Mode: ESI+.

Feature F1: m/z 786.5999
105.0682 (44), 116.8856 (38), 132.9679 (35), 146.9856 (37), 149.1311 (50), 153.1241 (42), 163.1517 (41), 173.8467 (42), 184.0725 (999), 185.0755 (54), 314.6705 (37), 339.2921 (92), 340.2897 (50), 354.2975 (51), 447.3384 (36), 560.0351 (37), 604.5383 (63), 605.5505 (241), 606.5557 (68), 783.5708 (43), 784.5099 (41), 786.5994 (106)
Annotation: The ion is C44H85NO8P+. Class: Glycerophospholipids. Retention 1.5 min.
Fragment ions: 604.5383 = C35H75NO4P+ | 605.5505 = C39H73O4+ | 786.5994 = C44H85NO8P+ precursor

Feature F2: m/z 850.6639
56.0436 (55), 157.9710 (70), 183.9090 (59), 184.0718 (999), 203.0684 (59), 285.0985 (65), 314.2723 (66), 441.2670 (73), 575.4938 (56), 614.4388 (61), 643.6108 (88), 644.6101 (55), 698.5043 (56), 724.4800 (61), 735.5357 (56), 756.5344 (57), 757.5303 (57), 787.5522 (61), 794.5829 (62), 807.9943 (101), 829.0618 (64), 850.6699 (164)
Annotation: ether phosphatidylcholine; PC O-42:5; C50H92NO7P; [M+H]+. Sum composition; the individual chains are not resolved. Retention 1.8 min.
Fragment ions: 203.0684 = C5H16O6P+ | 644.6101 = C39H83NO3P+ | 735.5357 = C43H76O7P+ | 850.6699 = C50H93NO7P+ precursor

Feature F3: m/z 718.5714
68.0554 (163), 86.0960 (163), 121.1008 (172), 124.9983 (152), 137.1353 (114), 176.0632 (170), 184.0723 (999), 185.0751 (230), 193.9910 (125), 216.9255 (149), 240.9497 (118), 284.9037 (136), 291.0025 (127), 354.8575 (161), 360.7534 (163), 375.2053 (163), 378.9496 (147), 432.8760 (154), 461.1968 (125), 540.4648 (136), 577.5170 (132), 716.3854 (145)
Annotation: Lipid: PC O-32:1 (C40H80NO7P, [M+H]+). Sum composition; the individual chains are not resolved. Retention 3.1 min.
Fragment ions: 86.0960 = C5H12N+ | 121.1008 = C9H13+ | 577.5170 = C37H69O4+

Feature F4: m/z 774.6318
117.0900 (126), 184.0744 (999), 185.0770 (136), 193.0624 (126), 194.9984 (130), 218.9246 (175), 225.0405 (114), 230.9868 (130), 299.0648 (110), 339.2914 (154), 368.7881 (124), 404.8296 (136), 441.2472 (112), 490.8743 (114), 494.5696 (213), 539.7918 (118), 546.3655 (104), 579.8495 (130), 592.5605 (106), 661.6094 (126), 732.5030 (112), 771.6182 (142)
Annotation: Level 3: PC O-36:1 | C44H88NO7P | [M+H]+. Only the total of carbons and double bonds is known. Retention 4.0 min.
Fragment ions: 117.0900 = C6H13O2+ | 193.0624 = C7H14O4P+ | 661.6094 = C43H81O4+

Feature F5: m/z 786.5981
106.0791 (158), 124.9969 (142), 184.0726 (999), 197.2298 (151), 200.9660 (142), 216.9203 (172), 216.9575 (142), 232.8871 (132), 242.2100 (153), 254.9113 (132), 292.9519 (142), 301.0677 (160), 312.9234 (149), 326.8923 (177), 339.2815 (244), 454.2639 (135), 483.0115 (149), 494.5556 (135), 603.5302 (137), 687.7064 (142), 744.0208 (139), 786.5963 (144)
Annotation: [M+H]+ of PC 36:2, C44H84NO8P (rule-based lipid annotation). Sum composition; the individual chains are not resolved. Retention 4.2 min.
Fragment ions: 242.2100 = C14H28NO2+ | 786.5963 = C44H85NO8P+ precursor

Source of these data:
Mass spectrometer: maXis
Study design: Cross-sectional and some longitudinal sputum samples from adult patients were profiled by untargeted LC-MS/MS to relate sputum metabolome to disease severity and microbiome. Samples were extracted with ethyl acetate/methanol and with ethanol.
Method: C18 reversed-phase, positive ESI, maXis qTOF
Run type: blank
Project: Cross Sectional CF Sputum Samples
Keywords: cystic fibrosis, sputum
MassIVE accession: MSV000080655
